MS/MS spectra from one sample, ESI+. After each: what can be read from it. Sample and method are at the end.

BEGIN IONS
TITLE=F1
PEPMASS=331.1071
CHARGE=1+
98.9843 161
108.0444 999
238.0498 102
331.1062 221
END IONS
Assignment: Ion C20H15N2O3+, likely [M+H]+ of C20H14N2O3; structure open. Confidence 0.92. It comes off at 1.6 min.
Peak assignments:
m/z 108.0444 C6H6NO+
m/z 238.0498 C14H8NO3+
m/z 331.1062 precursor

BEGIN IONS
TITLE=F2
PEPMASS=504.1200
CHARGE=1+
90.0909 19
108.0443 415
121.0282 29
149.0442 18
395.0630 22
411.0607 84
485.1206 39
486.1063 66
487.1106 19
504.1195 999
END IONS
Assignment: C16H17F3N9O7+ fits the precursor and fragments; [M+H]+ of C16H16F3N9O7. Structure not assigned. It comes off at 1.7 min.
Peak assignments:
m/z 90.0909 C4H12NO+
m/z 108.0443 C6H6NO+
m/z 121.0282 C7H5O2+
m/z 149.0442 C5H9O5+
m/z 486.1063 C16H15F3N9O6+
m/z 504.1195 precursor

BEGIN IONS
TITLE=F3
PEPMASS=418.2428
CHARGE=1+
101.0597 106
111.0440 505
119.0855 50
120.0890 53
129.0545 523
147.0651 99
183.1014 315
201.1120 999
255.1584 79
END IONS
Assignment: Ion formula C20H36NO8+; adduct and structure open. Confidence 1.00. It comes off at 3.0 min.
Peak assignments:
m/z 101.0597 C5H9O2+
m/z 111.0440 C6H7O2+
m/z 119.0855 C9H11+
m/z 129.0545 C6H9O3+
m/z 147.0651 C6H11O4+
m/z 183.1014 C10H15O3+
m/z 201.1120 C10H17O4+
m/z 255.1584 C14H23O4+

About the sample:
Source: Homo sapiens
Mass spectrometer: LTQ Orbitrap Velos
Preparation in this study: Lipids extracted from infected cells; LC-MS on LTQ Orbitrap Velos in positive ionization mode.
Sample: strain: 2B4; treatment: mock infection; material: cells; time: 72 h post-infection; method: lipidomics, positive ionization, LTQ Orbitrap Velos; dose: MOI 5
Title: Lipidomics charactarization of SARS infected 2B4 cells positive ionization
Keywords: proteomics
Repository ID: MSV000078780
